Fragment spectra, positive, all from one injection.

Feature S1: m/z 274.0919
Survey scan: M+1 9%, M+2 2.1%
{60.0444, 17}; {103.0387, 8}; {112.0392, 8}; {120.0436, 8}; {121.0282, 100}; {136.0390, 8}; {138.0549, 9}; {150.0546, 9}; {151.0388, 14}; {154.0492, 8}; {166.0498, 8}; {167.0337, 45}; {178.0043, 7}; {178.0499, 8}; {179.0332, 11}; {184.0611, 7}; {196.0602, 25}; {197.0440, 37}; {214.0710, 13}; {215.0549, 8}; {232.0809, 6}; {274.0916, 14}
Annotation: The ion is C11H16NO7+. Estimated probability 1.00. Eluted at 593 s.
Peak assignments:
  274.0916 C11H16NO7+ (precursor)
  232.0809 C9H14NO6+ (C2H2O lost)
  215.0549 C9H11O6+ (C2H5NO lost)
  214.0710 C9H12NO5+ (C2H4O2 lost)
  197.0440 C9H9O5+ (C2H7NO2 lost)
  196.0602 C9H10NO4+ (C2H6O3 lost)
  184.0611 C8H10NO4+ (C3H6O3 lost)
  179.0332 C9H7O4+ (C2H9NO3 lost)
  178.0499 C9H8NO3+ (C2H8O4 lost)
  167.0337 C8H7O4+
  166.0498 C8H8NO3+
  154.0492 C7H8NO3+
  151.0388 C8H7O3+
  150.0546 C8H8NO2+
  138.0549 C7H8NO2+
  136.0390 C7H6NO2+
  121.0282 C7H5O2+
  120.0436 C7H6NO+
  112.0392 C5H6NO2+
  103.0387 C4H7O3+
  60.0444 C2H6NO+

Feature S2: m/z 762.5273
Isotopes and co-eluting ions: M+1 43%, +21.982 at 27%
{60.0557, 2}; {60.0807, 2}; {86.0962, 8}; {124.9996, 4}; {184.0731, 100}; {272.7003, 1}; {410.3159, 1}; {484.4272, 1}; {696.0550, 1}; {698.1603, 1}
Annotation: Likely formula C40H76NO10P ([M+H]+, ion C40H77NO10P+). Class: Glycerophospholipids. Estimated probability 0.96. Eluted at 599 s.
Peak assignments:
  184.0731 C5H15NO4P+
  124.9996 C2H6O4P+
  86.0962 C5H12N+

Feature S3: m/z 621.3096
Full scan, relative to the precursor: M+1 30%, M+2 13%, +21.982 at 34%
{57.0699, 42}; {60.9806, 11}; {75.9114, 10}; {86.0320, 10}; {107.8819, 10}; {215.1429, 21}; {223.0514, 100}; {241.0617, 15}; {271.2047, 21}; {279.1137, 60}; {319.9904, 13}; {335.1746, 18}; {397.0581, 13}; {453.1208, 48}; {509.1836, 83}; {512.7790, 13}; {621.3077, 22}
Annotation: Likely formula C33H50O7P2 ([M+H]+, ion C33H51O7P2+). Estimated probability 0.92. Eluted at 601 s.
Ranked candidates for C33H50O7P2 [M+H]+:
  0.30 CC(C)(C)c1ccc(OP2OCC3(CO2)COP(=O)(Oc2ccc(C(C)(C)C)cc2C(C)(C)C)OC3)c(C(C)(C)C)c1
  0.03 CC(C)(C)c1ccc(OP2(=O)OCC3(CO2)COP(=O)(c2ccc(C(C)(C)C)cc2C(C)(C)C)OC3)c(C(C)(C)C)c1 (in silico)
  0.67 not listed
Peak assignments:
  621.3077 C33H51O7P2+ (precursor)
  509.1836 C25H35O7P2+
  453.1208 C21H27O7P2+
  397.0581 C17H19O7P2+
  335.1746 C12H33O6P2+
  279.1137 C15H20O3P+
  271.2047 C19H27O+
  241.0617 C11H14O4P+
  223.0514 C11H12O3P+
  215.1429 C15H19O+
  57.0699 C4H9+

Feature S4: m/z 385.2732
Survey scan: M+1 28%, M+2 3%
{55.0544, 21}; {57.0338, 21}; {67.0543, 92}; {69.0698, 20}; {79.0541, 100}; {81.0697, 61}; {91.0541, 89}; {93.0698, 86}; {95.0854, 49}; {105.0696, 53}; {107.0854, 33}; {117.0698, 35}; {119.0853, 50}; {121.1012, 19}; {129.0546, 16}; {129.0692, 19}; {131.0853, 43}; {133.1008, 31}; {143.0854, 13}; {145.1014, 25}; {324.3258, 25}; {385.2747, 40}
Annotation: The ion is C25H37O3+. Estimated probability 0.99. Eluted at 593 s.
Peak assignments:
  385.2747 C25H37O3+ (precursor)
  145.1014 C11H13+
  143.0854 C11H11+
  133.1008 C10H13+
  131.0853 C10H11+
  129.0692 C10H9+
  129.0546 C6H9O3+
  121.1012 C9H13+
  119.0853 C9H11+
  117.0698 C9H9+
  107.0854 C8H11+
  105.0696 C8H9+
  95.0854 C7H11+
  93.0698 C7H9+
  91.0541 C7H7+
  81.0697 C6H9+
  79.0541 C6H7+
  69.0698 C5H9+
  67.0543 C5H7+
  57.0338 C3H5O+
  55.0544 C4H7+

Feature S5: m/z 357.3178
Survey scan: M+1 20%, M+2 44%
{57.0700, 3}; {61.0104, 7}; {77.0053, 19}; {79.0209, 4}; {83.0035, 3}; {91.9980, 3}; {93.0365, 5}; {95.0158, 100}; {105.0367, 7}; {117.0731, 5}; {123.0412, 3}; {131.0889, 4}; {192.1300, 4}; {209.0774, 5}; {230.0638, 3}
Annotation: No annotation. Eluted at 580 s.

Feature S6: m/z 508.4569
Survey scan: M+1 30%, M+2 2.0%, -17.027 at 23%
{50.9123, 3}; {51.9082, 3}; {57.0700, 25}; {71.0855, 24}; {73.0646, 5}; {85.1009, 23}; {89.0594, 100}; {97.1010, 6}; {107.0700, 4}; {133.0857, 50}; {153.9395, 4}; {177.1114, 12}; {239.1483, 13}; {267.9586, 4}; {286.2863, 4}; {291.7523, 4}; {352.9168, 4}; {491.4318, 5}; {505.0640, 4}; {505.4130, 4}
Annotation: Likely formula C28H58O6 ([M+NH4]+, ion C28H62NO6+). Class: Organooxygen compounds. Estimated probability 0.91. Eluted at 587 s.
Ranked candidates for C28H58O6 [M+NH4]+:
  0.49 2-[2-[2-[2-(2-octadecoxyethoxy)ethoxy]ethoxy]ethoxy]ethanol, CCCCCCCCCCCCCCCCCCOCCOCCOCCOCCOCCO
  0.51 not listed
Peak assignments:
  239.1483 C10H23O6+
  107.0700 C4H11O3+
  97.1010 C7H13+
  85.1009 C6H13+
  73.0646 C4H9O+
  71.0855 C5H11+
  57.0700 C4H9+

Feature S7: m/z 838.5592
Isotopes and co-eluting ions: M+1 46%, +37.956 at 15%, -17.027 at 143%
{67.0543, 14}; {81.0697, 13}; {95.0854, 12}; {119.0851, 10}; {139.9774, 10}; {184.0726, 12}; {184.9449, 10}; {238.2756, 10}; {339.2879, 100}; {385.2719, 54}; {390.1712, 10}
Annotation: The ion is C46H81NO10P+. Class: Glycerophospholipids. Estimated probability 0.99. Eluted at 612 s.
Peak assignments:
  339.2879 C21H39O3+
  184.0726 C5H15NO4P+
  119.0851 C9H11+
  95.0854 C7H11+
  81.0697 C6H9+
  67.0543 C5H7+

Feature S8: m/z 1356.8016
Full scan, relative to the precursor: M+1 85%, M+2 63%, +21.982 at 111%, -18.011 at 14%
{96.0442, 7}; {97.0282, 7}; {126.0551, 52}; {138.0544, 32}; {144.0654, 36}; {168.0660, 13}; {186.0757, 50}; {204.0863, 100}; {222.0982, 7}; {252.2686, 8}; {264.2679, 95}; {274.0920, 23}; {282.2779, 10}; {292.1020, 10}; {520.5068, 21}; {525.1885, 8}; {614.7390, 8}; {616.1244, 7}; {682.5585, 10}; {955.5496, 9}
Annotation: Likely formula C65H117N3O26 ([M+H]+, ion C65H118N3O26+). Class: Sphingolipids. Estimated probability 0.97. Eluted at 587 s.
Ranked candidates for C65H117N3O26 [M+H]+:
  0.48 GM2 d18:1/16:0, CCCCCCCCCCCCCC=CC(O)C(COC1OC(CO)C(OC2OC(CO)C(OC3OC(CO)C(O)C(O)C3NC(C)=O)C(OC3(C(=O)O)CC(O)C(NC(C)=O)C(C(O)C(O)CO)O3)C2O)C(O)C1O)NC(=O)CCCCCCCCCCCCCCC
  0.05 CCCCCCCCCCCCCC=CC(O)C(COC1OC(CO)C(OC2OC(CO)C(OC3OC(COC4(C(=O)O)CC(O)C(NC(C)=O)C(C(O)C(O)CO)O4)C(O)C(O)C3NC(C)=O)C(O)C2O)C(O)C1O)NC(=O)CCCCCCCCCCCCCCC
  0.47 not listed
Peak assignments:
  292.1020 C11H18NO8+
  282.2779 C18H36NO+
  274.0920 C11H16NO7+
  264.2679 C18H34N+
  252.2686 C17H34N+
  204.0863 C8H14NO5+
  186.0757 C8H12NO4+
  168.0660 C8H10NO3+
  144.0654 C6H10NO3+
  138.0544 C7H8NO2+
  126.0551 C6H8NO2+
  97.0282 C5H5O2+
  96.0442 C5H6NO+

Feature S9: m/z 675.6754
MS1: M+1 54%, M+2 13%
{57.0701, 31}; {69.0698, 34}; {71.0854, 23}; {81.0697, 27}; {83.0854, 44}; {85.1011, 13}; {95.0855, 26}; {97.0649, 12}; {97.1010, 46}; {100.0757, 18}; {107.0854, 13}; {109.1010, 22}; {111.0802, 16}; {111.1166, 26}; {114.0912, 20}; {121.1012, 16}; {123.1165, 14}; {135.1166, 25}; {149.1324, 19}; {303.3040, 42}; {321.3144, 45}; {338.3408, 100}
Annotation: The ion is C44H87N2O2+. Class: Fatty Acyls. Estimated probability 0.99. Eluted at 597 s.
Peak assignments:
  338.3408 C22H44NO+
  321.3144 C22H41O+
  303.3040 C22H39+
  149.1324 C11H17+
  135.1166 C10H15+
  123.1165 C9H15+
  121.1012 C9H13+
  114.0912 C6H12NO+
  111.1166 C8H15+
  111.0802 C7H11O+
  109.1010 C8H13+
  107.0854 C8H11+
  100.0757 C5H10NO+
  97.1010 C7H13+
  97.0649 C6H9O+
  95.0855 C7H11+
  85.1011 C6H13+
  83.0854 C6H11+
  81.0697 C6H9+
  71.0854 C5H11+
  69.0698 C5H9+
  57.0701 C4H9+

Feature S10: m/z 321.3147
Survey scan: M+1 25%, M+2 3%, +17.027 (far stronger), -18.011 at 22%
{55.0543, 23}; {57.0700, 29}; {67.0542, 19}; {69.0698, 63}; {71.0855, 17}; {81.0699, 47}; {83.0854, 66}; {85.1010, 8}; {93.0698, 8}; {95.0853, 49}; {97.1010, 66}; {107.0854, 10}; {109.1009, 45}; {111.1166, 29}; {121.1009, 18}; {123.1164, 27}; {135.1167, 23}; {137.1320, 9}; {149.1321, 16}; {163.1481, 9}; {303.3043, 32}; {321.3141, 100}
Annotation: The ion is C22H41O+. Class: Fatty Acyls. Estimated probability 1.00. Eluted at 603 s.
Peak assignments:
  321.3141 C22H41O+ (precursor)
  303.3043 C22H39+ (H2O lost)
  163.1481 C12H19+
  149.1321 C11H17+
  137.1320 C10H17+
  135.1167 C10H15+
  123.1164 C9H15+
  121.1009 C9H13+
  111.1166 C8H15+
  109.1009 C8H13+
  107.0854 C8H11+
  97.1010 C7H13+
  95.0853 C7H11+
  93.0698 C7H9+
  85.1010 C6H13+
  83.0854 C6H11+
  81.0699 C6H9+
  71.0855 C5H11+
  69.0698 C5H9+
  67.0542 C5H7+
  57.0700 C4H9+
  55.0543 C4H7+

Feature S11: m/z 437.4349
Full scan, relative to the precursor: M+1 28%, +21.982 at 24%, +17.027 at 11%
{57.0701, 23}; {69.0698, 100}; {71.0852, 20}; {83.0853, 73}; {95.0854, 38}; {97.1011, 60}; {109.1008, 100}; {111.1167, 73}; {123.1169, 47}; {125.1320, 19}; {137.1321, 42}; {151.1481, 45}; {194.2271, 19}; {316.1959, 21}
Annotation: The ion is C29H57O2+. Estimated probability 0.98. Eluted at 592 s.
Peak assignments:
  151.1481 C11H19+
  137.1321 C10H17+
  125.1320 C9H17+
  123.1169 C9H15+
  111.1167 C8H15+
  109.1008 C8H13+
  97.1011 C7H13+
  95.0854 C7H11+
  83.0853 C6H11+
  71.0852 C5H11+
  69.0698 C5H9+
  57.0701 C4H9+

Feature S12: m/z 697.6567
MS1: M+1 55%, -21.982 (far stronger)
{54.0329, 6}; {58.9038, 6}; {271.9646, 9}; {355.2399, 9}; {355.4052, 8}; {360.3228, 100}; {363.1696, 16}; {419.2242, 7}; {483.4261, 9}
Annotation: The ion is C44H86N2NaO2+. This ion alone may not settle the call. Estimated probability 0.97. Eluted at 599 s.
Peak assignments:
  483.4261 C30H56N2NaO+
  360.3228 C22H43NNaO+
  355.4052 C23H51N2+
  54.0329 C3H4N+

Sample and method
Organism: Homo sapiens
MS platform: Thermo Q Exactive Orbitrap
Treatment: 13C3 serine tracer
Material: lung cancer cells
Time: 24 hours
Strain: A549
Genotype: wild type
Method: reversed phase C18, positive mode
Dataset: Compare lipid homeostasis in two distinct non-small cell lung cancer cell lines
